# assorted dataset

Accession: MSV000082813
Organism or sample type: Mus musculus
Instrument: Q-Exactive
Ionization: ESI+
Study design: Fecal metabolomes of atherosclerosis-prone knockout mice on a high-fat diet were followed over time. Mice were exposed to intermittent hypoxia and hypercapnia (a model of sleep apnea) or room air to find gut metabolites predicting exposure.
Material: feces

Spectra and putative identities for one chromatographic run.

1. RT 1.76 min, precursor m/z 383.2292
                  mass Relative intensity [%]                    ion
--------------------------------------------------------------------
                70.065                    100               C4H8N+
                71.069                      4
                72.081                     12              C4H10N+
                74.060                      7              C3H8NO+
                84.045                      3
                84.081                      4              C5H10N+
                86.097                     25              C5H12N+
               110.072                     12              C5H8N3+
               116.071                      4
               120.081                     10              C8H10N+
               124.076                      4
               127.087                     30            C6H11N2O+
               129.103                      4            C6H13N2O+
               130.087                      4
               136.076                      8             C8H10NO+
               155.082                     38           C7H11N2O2+
               156.078                      3
               156.084                      3
               173.129                      7           C8H17N2O2+
               182.082                      3
               183.150                      5           C10H19N2O+
               213.124                      4
               215.139                      3
               229.155                     73          C11H21N2O3+
               230.159                      8
               270.145                      3
               286.176                     20 C13H24N3O4+ (C5H7NO lost)
               383.229                     18            precursor
What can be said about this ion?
C18H31N4O5+; most likely C18H30N4O5 as [M+H]+. No structure assigned. Class: Polypeptides.
Structure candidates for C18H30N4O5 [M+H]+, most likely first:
- CCC(C)C(NC(=O)C1CCCN1C(=O)CNC(=O)C1CCCN1)C(=O)O (in silico): 0.13
- CC(C)CC(NC(=O)C1CCCN1C(=O)CNC(=O)C1CCCN1)C(=O)O (in silico): 0.05
- not listed: 0.82

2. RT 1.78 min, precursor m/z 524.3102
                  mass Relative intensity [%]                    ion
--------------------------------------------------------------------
                70.065                     69               C4H8N+
                71.069                      3
                86.097                      9              C5H12N+
                98.060                      4              C5H8NO+
               116.071                      7            C5H10NO2+
               120.081                      5              C8H10N+
               126.055                      9             C6H8NO2+
               136.076                      3
               183.150                     17           C10H19N2O+
               195.114                      7          C10H15N2O2+
               211.145                     11          C11H19N2O2+
               213.124                      2
               217.119                     58           C9H17N2O4+
               218.122                      6
               244.166                      2
               263.139                      5          C14H19N2O3+
               308.197                      2
               314.171                    100          C14H24N3O5+
               315.175                     16
               341.219                      5          C16H29N4O4+
What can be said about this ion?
C25H42N5O7+; most likely C25H41N5O7 as [M+H]+. No structure assigned. Class: Polypeptides.
Structure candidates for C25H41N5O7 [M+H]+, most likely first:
- CCC(C)C(NC(=O)C1CCCN1)C(=O)N1CCCC1C(=O)N1CCCC1C(=O)NC(C(=O)O)C(C)O (in silico): 0.13
- not listed: 0.87

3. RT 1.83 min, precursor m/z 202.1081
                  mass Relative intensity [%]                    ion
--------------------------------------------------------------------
                56.050                      9               C3H6N+
                60.045                      7              C2H6NO+
                70.065                     19               C4H8N+
                72.081                     10              C4H10N+
                84.045                     17              C4H6NO+
                84.960                     10
                86.097                     35              C5H12N+
                96.081                     23              C6H10N+
                98.060                     31              C5H8NO+
               102.055                     27             C4H8NO2+
               110.072                     10
               112.076                     22 C6H10NO+ (C3H6O3 lost)
               114.092                     19 C6H12NO+ (C3H4O3 lost)
               116.071                     53 C5H10NO2+ (C4H6O2 lost)
               124.076                     21 C7H10NO+ (C2H6O3 lost)
               126.055                     33 C6H8NO2+ (C3H8O2 lost)
               138.056                     22 C7H8NO2+ (C2H8O2 lost)
               138.092                     10 C8H12NO+ (CH2O2 + H2O lost)
               140.071                      7 C7H10NO2+ (C2H6O2 lost)
               142.087                      7 C7H12NO2+ (C2H4O2 lost)
               143.118                      9
               144.066                    100 C6H10NO3+ (C3H6O lost)
               146.118                      7 C7H16NO2+ (C2O2 lost)
               156.102                     25 C8H14NO2+ (CH2O2 lost)
               158.081                     38 C7H12NO3+ (C2H4O lost)
               160.097                      7 C7H14NO3+ (C2H2O lost)
               184.098                     13 C9H14NO3+ (H2O lost)
               202.108                     39            precursor
What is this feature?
Composition C9H16NO4+; not identified further.

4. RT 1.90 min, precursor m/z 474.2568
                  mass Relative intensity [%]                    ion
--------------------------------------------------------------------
                70.065                     12               C4H8N+
                72.081                     20              C4H10N+
                84.045                      9              C4H6NO+
                86.097                    100              C5H12N+
                87.055                     18             C3H7N2O+
                87.100                      5
                88.039                      4             C3H6NO2+
               102.055                     28             C4H8NO2+
               118.087                      6            C5H12NO2+
               157.061                      9            C6H9N2O3+
               171.077                      8           C7H11N2O3+
               181.061                      9            C8H9N2O3+
               185.056                      7            C7H9N2O4+
               199.072                     17           C8H11N2O4+
               201.124                      4
               215.139                      5          C10H19N2O3+
               216.098                     36           C8H14N3O4+
               226.082                     20           C9H12N3O4+
               227.067                      4
               230.114                      5           C9H16N3O4+
               231.171                     16          C11H23N2O3+
               244.093                     52           C9H14N3O5+
               245.077                      5           C9H13N2O6+
               245.097                      5
               252.135                      5          C12H18N3O3+
               298.140                      5          C13H20N3O5+
               357.177                     22          C15H25N4O6+
               358.180                      4
Annotation?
C20H36N5O8+; most likely C20H35N5O8 as [M+H]+. No structure assigned. Class: Polypeptides.
Structure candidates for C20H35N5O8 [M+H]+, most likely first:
- CC(C)CC(NC(=O)C(CCC(=O)O)NC(=O)C(N)CC(N)=O)C(=O)NC(C(=O)O)C(C)C (in silico): 0.10
- CCC(C)C(NC(=O)C(CCC(=O)O)NC(=O)C(N)CC(N)=O)C(=O)NC(C(=O)O)C(C)C (in silico): 0.03
- not listed: 0.87

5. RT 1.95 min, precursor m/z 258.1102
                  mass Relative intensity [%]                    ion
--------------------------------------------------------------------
                70.065                      3
                72.081                      4
                84.081                      3
                86.097                     17              C5H12N+
               104.107                    100             C5H14NO+
               105.111                      5
               125.000                      7             C2H6O4P+
               130.066                      3
               172.953                      2
               184.074                      5 C5H15NO4P+ (C3H6O2 lost)
               188.082                      4
               232.072                      5
               258.110                     20            precursor
Best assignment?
[M]+ of Glycero-3-phosphocholine (C8H21NO6P); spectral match. C[N+](C)(C)CCOP(=O)(O)OCC(O)CO

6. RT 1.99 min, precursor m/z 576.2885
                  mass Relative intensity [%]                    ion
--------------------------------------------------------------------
                60.045                     11              C2H6NO+
                70.065                     55               C4H8N+
                72.081                     30              C4H10N+
                74.060                     11              C3H8NO+
                84.045                     15              C4H6NO+
                86.097                    100              C5H12N+
               102.055                     25             C4H8NO2+
               104.053                      7
               110.071                     12              C5H8N3+
               116.071                     10            C5H10NO2+
               118.087                     25            C5H12NO2+
               120.081                      8              C8H10N+
               126.056                     11             C6H8NO2+
               154.050                     19             C7H8NO3+
               171.077                     13           C7H11N2O3+
               189.088                     60           C7H13N2O4+
               197.129                     18          C10H17N2O2+
               199.072                      8           C8H11N2O4+
               201.124                     21           C9H17N2O3+
               203.103                      7           C8H15N2O4+
               215.139                     25          C10H19N2O3+
               217.082                     86           C8H13N2O5+
               218.085                      8
               229.118                      9          C10H17N2O4+
               231.171                     13          C11H23N2O3+
               243.134                     10          C11H19N2O4+
               346.125                     63          C13H20N3O8+
               347.128                      9
What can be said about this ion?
C24H42N5O11+; most likely C24H41N5O11 as [M+H]+. No structure assigned.

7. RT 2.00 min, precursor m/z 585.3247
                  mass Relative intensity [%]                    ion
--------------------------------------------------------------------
                70.065                    100               C4H8N+
                71.069                      5
                72.081                      7              C4H10N+
                84.045                      5              C4H6NO+
                84.081                      5              C5H10N+
                86.097                     75              C5H12N+
                87.100                      5
               102.055                      4             C4H8NO2+
               102.092                     14             C5H12NO+
               110.072                      5              C5H8N3+
               129.102                      5            C6H13N2O+
               131.118                     23            C6H15N2O+
               183.113                     10           C9H15N2O2+
               199.109                     42           C9H15N2O3+
               200.112                      4
               200.140                      5           C9H18N3O2+
               202.108                      4
               208.097                      6           C11H14NO3+
               225.124                      7          C11H17N2O3+
               227.103                     60          C10H15N2O4+
               228.106                      7
               229.119                     22          C10H17N2O4+
               242.150                     17          C11H20N3O3+
               244.166                      5          C11H22N3O3+
               245.114                      4
               247.129                      5          C10H19N2O5+
               344.182                    100          C15H26N3O6+
               345.185                     18
Which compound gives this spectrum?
C26H45N6O9+; most likely C26H44N6O9 as [M+H]+. No structure assigned.
Structure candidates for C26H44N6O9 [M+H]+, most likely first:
- CC(C)CC(N)C(=O)NC(CCC(N)=O)C(=O)N1CCCC1C(=O)NC(CCC(=O)O)C(=O)NC(C(=O)O)C(C)C (in silico): 0.10
- not listed: 0.90

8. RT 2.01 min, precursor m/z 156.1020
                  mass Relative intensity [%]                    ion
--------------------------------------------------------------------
                56.965                     62
                69.070                     11 C5H9+ (C3H5NO2 lost)
                70.065                     15 C4H8N+ (C4H6O2 lost)
                72.081                      7 C4H10N+ (C4H4O2 lost)
                79.054                     10 C6H7+ (C2H7NO2 lost)
                81.070                      8 C6H9+ (C2H5NO2 lost)
                86.097                     21 C5H12N+ (C3H2O2 lost)
                96.081                     13 C6H10N+ (C2H4O2 lost)
                97.065                     14 C6H9O+ (C2H5NO lost)
                97.992                     16
                98.060                      7 C5H8NO+ (C3H6O lost)
               107.049                     13  C7H7O+ (CH7NO lost)
               110.060                      7 C6H8NO+ (C2H6O lost)
               110.072                     45
               111.081                     17 C7H11O+ (CH3NO lost)
               112.076                     12
               113.023                      8
               114.055                     16 C5H8NO2+ (C3H6 lost)
               115.964                     20
               116.002                     12
               116.071                     20 C5H10NO2+ (C3H4 lost)
               124.076                    100 C7H10NO+ (CH4O lost)
               125.003                     13
               125.080                      7
               133.975                      9
               138.092                     13  C8H12NO+ (H2O lost)
               139.076                     64  C8H11O2+ (NH3 lost)
               156.102                     51            precursor
Best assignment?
Composition C8H14NO2+; not identified further.

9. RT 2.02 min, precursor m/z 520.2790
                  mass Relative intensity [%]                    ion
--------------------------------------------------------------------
                70.065                     86               C4H8N+
                72.081                     14              C4H10N+
                84.045                      7              C4H6NO+
                84.081                      7              C5H10N+
                86.097                     40              C5H12N+
               102.055                      4
               104.053                      5
               110.072                      5              C5H8N3+
               120.081                     19              C8H10N+
               129.103                     14            C6H13N2O+
               130.087                      6            C6H12NO2+
               132.102                      4
               136.076                     81             C8H10NO+
               137.080                      6
               143.118                      5            C7H15N2O+
               147.113                      7           C6H15N2O2+
               173.129                      4
               181.098                     24           C9H13N2O2+
               183.150                      6           C10H19N2O+
               184.074                      6
               215.139                      4          C10H19N2O3+
               229.155                    100          C11H21N2O3+
               230.159                     13
               243.134                      4          C11H19N2O4+
               275.103                      7          C14H15N2O4+
               279.134                      6          C14H19N2O4+
               292.130                     12          C14H18N3O4+
               294.181                      6          C15H24N3O3+
Which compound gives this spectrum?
C25H38N5O7+; most likely C25H37N5O7 as [M+H]+. No structure assigned.

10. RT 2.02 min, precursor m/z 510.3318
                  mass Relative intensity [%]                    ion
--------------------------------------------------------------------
                70.065                     55               C4H8N+
                72.081                     22              C4H10N+
                74.060                      2
                84.081                      2
                86.097                     14              C5H12N+
               110.072                      8              C5H8N3+
               116.071                     17            C5H10NO2+
               120.081                      4              C8H10N+
               129.103                      2
               136.076                     19             C8H10NO+
               169.134                      3
               171.150                     13            C9H19N2O+
               184.074                      2
               187.108                      4           C8H15N2O3+
               197.129                      5          C10H17N2O2+
               199.145                     15          C10H19N2O2+
               213.124                    100          C10H17N2O3+
               214.127                     12
               235.144                      4          C13H19N2O2+
               284.161                      5          C13H22N3O4+
               312.192                      4          C15H26N3O4+
What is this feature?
C25H44N5O6+; most likely C25H43N5O6 as [M+H]+. No structure assigned.
Structure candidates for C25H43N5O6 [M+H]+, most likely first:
- CC(C)CC(N)C(=O)NC(CC(C)C)C(=O)NC(C)C(=O)N1CCCC1C(=O)N1CCCC1C(=O)O (in silico): 0.06
- CCC(C)C(N)C(=O)NC(C(=O)NC(C)C(=O)N1CCCC1C(=O)N1CCCC1C(=O)O)C(C)CC (in silico): 0.03
- CCC(C)C(NC(=O)C(N)CC(C)C)C(=O)NC(C)C(=O)N1CCCC1C(=O)N1CCCC1C(=O)O (in silico): 0.03
- not listed: 0.88

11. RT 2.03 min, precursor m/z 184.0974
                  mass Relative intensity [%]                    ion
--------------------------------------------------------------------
                84.960                     21
                96.081                      4 C6H10N+ (C3H4O3 lost)
               102.970                      4
               110.060                     17 C6H8NO+ (C3H6O2 lost)
               122.097                      6 C8H12N+ (CH2O3 lost)
               124.076                    100 C7H10NO+ (C2H4O2 lost)
               125.079                      8
               125.987                      2
               126.055                      2
               138.092                     26 C8H12NO+ (CH2O2 lost)
               139.095                      3
               143.997                      4
               156.102                      3
               166.087                     28 C9H12NO2+ (H2O lost)
               167.090                      3
               184.097                     64            precursor
Annotation?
C9H14NO3+; most likely C9H13NO3 as [M+H]+. No structure assigned.
Structure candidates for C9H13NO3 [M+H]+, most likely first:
- CC1(C)OC(=O)C2C(=O)NCCC21: 0.07
- O=C(O)CC12CCCN1C(=O)CC2 (in silico): 0.04
- not listed: 0.89

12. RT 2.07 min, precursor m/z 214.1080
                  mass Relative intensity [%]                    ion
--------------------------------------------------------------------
                70.065                     10               C4H8N+
                72.081                      4              C4H10N+
                86.097                      4
                93.070                      3
                95.049                      4               C6H7O+
               108.081                      7              C7H10N+
               116.071                      2
               122.060                     10 C7H8NO+ (C3H8O3 lost)
               124.076                     15 C7H10NO+ (C3H6O3 lost)
               136.076                     40 C8H10NO+ (C2H6O3 lost)
               137.080                      4
               138.092                      9 C8H12NO+ (C2H4O3 lost)
               139.076                      4
               141.001                      6
               149.941                      3
               152.107                      8 C9H14NO+ (CH2O3 lost)
               154.087                     67 C8H12NO2+ (C2H4O2 lost)
               155.071                     86 C8H11O3+ (C2H5NO lost)
               156.074                      8
               156.102                     10 C8H14NO2+ (C2H2O2 lost)
               158.027                      3
               164.071                      4 C9H10NO2+ (CH6O2 lost)
               165.055                    100 C9H9O3+ (CH7NO lost)
               166.058                     11
               168.102                     27 C9H14NO2+ (CH2O2 lost)
               196.098                     73 C10H14NO3+ (H2O lost)
               197.082                     15 C10H13O4+ (NH3 lost)
               197.101                     10
Which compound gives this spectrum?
Composition C10H16NO4+; not identified further.

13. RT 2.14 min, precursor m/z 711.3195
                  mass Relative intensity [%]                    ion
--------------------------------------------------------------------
                70.065                      8               C4H8N+
                72.081                      4              C4H10N+
                74.060                      8              C3H8NO+
                84.045                      5              C4H6NO+
                86.097                     35              C5H12N+
                87.100                      3
               101.071                     13             C4H9N2O+
               102.055                      4             C4H8NO2+
               110.072                      4
               120.081                     34              C8H10N+
               176.108                      6            C11H14NO+
               177.103                      6           C10H13N2O+
               199.072                      3
               201.124                     12           C9H17N2O3+
               203.119                      4           C12H15N2O+
               217.082                      3
               221.129                    100          C12H17N2O2+
               222.132                     10
               227.066                      8           C9H11N2O5+
               229.118                      3
               245.077                     12           C9H13N2O6+
               249.124                     29          C13H17N2O3+
               250.127                      4
               277.119                      4          C14H17N2O4+
               312.155                      6
               378.166                      5          C18H24N3O6+
               392.146                      3
               493.194                      9
What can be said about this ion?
C31H47N6O13+; most likely C31H46N6O13 as [M+H]+. No structure assigned.

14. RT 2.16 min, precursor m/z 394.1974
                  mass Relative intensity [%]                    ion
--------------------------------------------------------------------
                55.055                      4                C4H7+
                70.065                     24               C4H8N+
                72.081                    100              C4H10N+
                73.084                      4
                74.060                      4              C3H8NO+
                84.045                      9              C4H6NO+
                84.081                      4              C5H10N+
                86.097                     56              C5H12N+
                87.100                      3
               102.055                     19             C4H8NO2+
               110.071                      8              C5H8N3+
               120.081                     22              C8H10N+
               129.103                      4            C6H13N2O+
               136.076                     39             C8H10NO+
               166.087                     16            C9H12NO2+
               173.129                      8
               183.113                      6           C9H15N2O2+
               201.124                     50           C9H17N2O3+
               202.128                      5
               229.119                     29          C10H17N2O4+
               231.113                      8
               244.097                     11
               249.160                     15
               277.118                     13
               277.155                      5
               282.143                     12
               298.108                     10
               358.128                      5
Best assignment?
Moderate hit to Glu-Val-Phe, CC(C)C(NC(=O)C(N)CCC(=O)O)C(=O)NC(Cc1ccccc1)C(=O)O; C19H27N3O6 as [M+H]+. The formula is firmer than the structure.

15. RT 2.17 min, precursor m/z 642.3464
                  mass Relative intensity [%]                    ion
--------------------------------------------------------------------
                70.065                    100               C4H8N+
                71.069                      5
                72.081                      8              C4H10N+
                84.045                      6              C4H6NO+
                86.097                     16              C5H12N+
               101.071                      6             C4H9N2O+
               102.055                      3
               110.072                      3
               115.087                     28            C5H11N2O+
               118.087                      9            C5H12NO2+
               120.081                      3
               129.066                      3
               143.118                      5            C7H15N2O+
               183.114                      3
               198.124                     12           C9H16N3O2+
               215.139                      7          C10H19N2O3+
               226.119                     49          C10H16N3O3+
               227.122                      6
               228.135                      3
               229.118                      3
               229.155                      3
               240.098                      2
               258.109                      3
               355.161                     13
               357.177                      6
               455.213                      3
               472.240                     27          C20H34N5O8+
               473.243                      6
What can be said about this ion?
C28H48N7O10+; most likely C28H47N7O10 as [M+H]+. No structure assigned.

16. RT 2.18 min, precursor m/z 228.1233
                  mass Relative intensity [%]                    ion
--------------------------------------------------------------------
                67.055                      3
                69.070                      3
                70.065                     16               C4H8N+
                72.081                      3
                86.097                     32              C5H12N+
                95.086                     14               C7H11+
                96.081                      4
               110.072                      5
               116.071                     30            C5H10NO2+
               123.081                      5              C8H11O+
               124.076                    100             C7H10NO+
               125.079                     10
               137.097                      2
               138.092                      4
               140.108                      3
               146.962                      3
               163.940                      6
               164.107                     52 C10H14NO+ (CH2O2 + H2O lost)
               165.091                      6 C10H13O2+ (CH5NO2 lost)
               165.111                      5
               181.951                      5
               186.957                      3
               192.103                     50 C11H14NO2+ (2 H2O lost)
               193.087                      3
               193.106                      7
               210.113                     60 C11H16NO3+ (H2O lost)
               211.117                      8
               228.123                      8            precursor
What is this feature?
Composition C11H18NO4+; not identified further.

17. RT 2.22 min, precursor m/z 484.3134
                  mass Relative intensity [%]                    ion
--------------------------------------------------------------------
                70.065                     93               C4H8N+
                72.081                     44              C4H10N+
                86.097                     50              C5H12N+
               110.072                      5              C5H8N3+
               120.081                      4              C8H10N+
               127.087                     63            C6H11N2O+
               128.090                      5
               136.076                      6             C8H10NO+
               155.082                     77           C7H11N2O2+
               156.085                      5
               169.134                      5            C9H17N2O+
               171.113                      5           C8H15N2O2+
               185.166                     23           C10H21N2O+
               187.108                      9           C8H15N2O3+
               199.181                      4           C11H23N2O+
               203.103                      9           C8H15N2O4+
               213.160                     11          C11H21N2O2+
               215.139                    100          C10H19N2O3+
               216.143                     11
               226.155                      5          C11H20N3O2+
               227.176                      4
               229.155                      9          C11H21N2O3+
               254.150                      6          C12H20N3O3+
               255.135                      4          C12H19N2O4+
               270.181                      4
               272.161                     77          C12H22N3O4+
               273.164                     10
               484.313                      8            precursor
Annotation?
C23H42N5O6+; most likely C23H41N5O6 as [M+H]+. No structure assigned. Class: Polypeptides.
Structure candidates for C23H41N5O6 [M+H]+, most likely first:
- CC(C)CC(NC(=O)C(N)C(C)C)C(=O)NCC(=O)N1CCCC1C(=O)NC(C(=O)O)C(C)C: 0.47
- CCC(C)C(NC(=O)C(N)C(C)C)C(=O)NCC(=O)N1CCCC1C(=O)NC(C(=O)O)C(C)C (in silico): 0.04
- CCC(C)C(N)C(=O)NC(C(=O)NCC(=O)N1CCCC1C(=O)NC(C(=O)O)C(C)C)C(C)C (in silico): 0.04
- not listed: 0.45

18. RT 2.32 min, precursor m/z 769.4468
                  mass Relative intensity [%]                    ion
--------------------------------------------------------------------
                70.065                     52               C4H8N+
                71.069                      2
                72.081                     26              C4H10N+
                86.097                      4
               143.118                      7            C7H15N2O+
               159.113                      6           C7H15N2O2+
               169.134                      6            C9H17N2O+
               171.113                     15           C8H15N2O2+
               183.150                     19           C10H19N2O+
               197.129                      5          C10H17N2O2+
               203.103                    100           C8H15N2O4+
               204.107                      8
               211.145                     12          C11H19N2O2+
               240.134                     26          C11H18N3O3+
               241.138                      3
               258.145                      7          C11H20N3O4+
               310.213                      2
               311.208                      4
               329.219                      2
               339.203                      6
               413.240                     13
               414.243                      3
Annotation?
C35H61N8O11+; most likely C35H60N8O11 as [M+H]+. No structure assigned.

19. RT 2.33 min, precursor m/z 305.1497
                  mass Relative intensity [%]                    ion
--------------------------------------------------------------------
                70.065                      6               C4H8N+
                72.081                      4              C4H10N+
                84.081                      2
                86.097                     16              C5H12N+
               110.072                      4
               120.081                      3
               122.061                      3
               124.076                     10             C7H10NO+
               136.076                     25             C8H10NO+
               137.080                      2
               138.092                     12             C8H12NO+
               143.118                      2
               150.055                      4
               164.071                    100            C9H10NO2+
               165.074                      9
               182.082                     37            C9H12NO3+
               183.085                      3
               200.108                      3
               214.123                      2
               242.118                      3
               245.129                     24 C14H17N2O2+ (C2H4O2 lost)
               246.076                      2
               246.132                      4
               258.132                      5
               287.139                     35 C16H19N2O3+ (H2O lost)
               288.143                      6
               305.151                      9            precursor
Best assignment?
Composition C16H21N2O4+; not identified further.

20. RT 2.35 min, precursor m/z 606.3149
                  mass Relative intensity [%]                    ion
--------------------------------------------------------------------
                70.065                     62               C4H8N+
                71.069                      2
                72.081                     10              C4H10N+
                86.097                      4
               102.055                      2
               136.076                     25             C8H10NO+
               137.080                      2
               169.134                      5            C9H17N2O+
               197.129                      6          C10H17N2O2+
               202.087                      3
               213.124                      5          C10H17N2O3+
               215.139                    100          C10H19N2O3+
               216.143                     11
               265.119                     15          C13H17N2O4+
               293.113                     20          C14H17N2O5+
               294.117                      3
               296.197                      2
               314.208                      5          C15H28N3O4+
What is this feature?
Composition C29H44N5O9+; not identified further.

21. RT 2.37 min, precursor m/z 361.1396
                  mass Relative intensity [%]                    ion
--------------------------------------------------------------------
                70.066                     58               C4H8N+
                72.081                     26              C4H10N+
                74.060                     11              C3H8NO+
                84.081                     12              C5H10N+
                86.097                    100              C5H12N+
               110.072                      9
               116.071                     12            C5H10NO2+
               120.081                     39              C8H10N+
               124.076                     30             C7H10NO+
               136.076                     13             C8H10NO+
               143.118                      9            C7H15N2O+
               159.092                     18            C10H11N2+
               170.060                     16             C11H8NO+
               194.082                     10           C10H12NO3+
               201.124                     21
               215.139                     17
               217.134                      9           C13H17N2O+
               244.097                     33           C14H14NO3+
               255.113                     11          C15H15N2O2+
               256.097                     12           C15H14NO3+
               273.124                     21 C15H17N2O3+ (C3H4O3 lost)
               298.108                     49 C17H16NO4+ (CH5NO2 lost)
               301.119                     13 C16H17N2O4+ (C2H4O2 lost)
               326.103                     11 C18H16NO5+ (H2O + NH3 lost)
               344.113                     90 C18H18NO6+ (NH3 lost)
               345.117                     12
               346.129                     22
               361.140                     16            precursor
Best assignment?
Best ion formula, uncertain: C18H21N2O6+.

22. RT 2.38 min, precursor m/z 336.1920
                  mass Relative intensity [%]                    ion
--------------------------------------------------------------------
                70.066                     14               C4H8N+
                72.081                      9              C4H10N+
                86.060                     16              C4H8NO+
                86.097                    100              C5H12N+
                87.100                      7
               120.081                     45              C8H10N+
               124.076                     51             C7H10NO+
               136.062                      9
               136.076                      8             C8H10NO+
               138.092                      7             C8H12NO+
               152.071                      8            C8H10NO2+
               166.087                     24            C9H12NO2+
               168.102                     44            C9H14NO2+
               171.113                     11           C8H15N2O2+
               177.103                     22           C10H13N2O+
               194.082                     24           C10H12NO3+
               196.098                     37           C10H14NO3+
               202.124                     13            C13H16NO+
               204.125                     16
               210.113                      9           C11H16NO3+
               212.092                      8           C10H14NO4+
               214.108                     51           C10H16NO4+
               223.108                     11          C11H15N2O3+
               245.129                     11 C14H17N2O2+ (C3H9NO2 lost)
               259.108                      9 C14H15N2O3+ (C3H11NO lost)
               277.119                      7 C14H17N2O4+ (C3H9N lost)
               287.139                     23 C16H19N2O3+ (CH7NO lost)
               319.166                      8 C17H23N2O4+ (NH3 lost)
What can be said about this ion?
C17H26N3O4+; most likely C17H25N3O4 as [M+H]+. No structure assigned.
Structure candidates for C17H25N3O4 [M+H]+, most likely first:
- Gly-Leu-Phe, CC(C)CC(NC(=O)CN)C(=O)NC(Cc1ccccc1)C(=O)O: 0.18
- Leu-Gly-Phe, CC(C)CC(N)C(=O)NCC(=O)NC(Cc1ccccc1)C(=O)O: 0.11
- Gly-Ile-Phe, CCC(C)C(NC(=O)CN)C(=O)NC(Cc1ccccc1)C(=O)O: 0.05
- Gly-Phe-Ile, CCC(C)C(NC(=O)C(Cc1ccccc1)NC(=O)CN)C(=O)O: 0.05
- Ile-Gly-Phe, CCC(C)C(N)C(=O)NCC(=O)NC(Cc1ccccc1)C(=O)O: 0.04
- not listed: 0.57
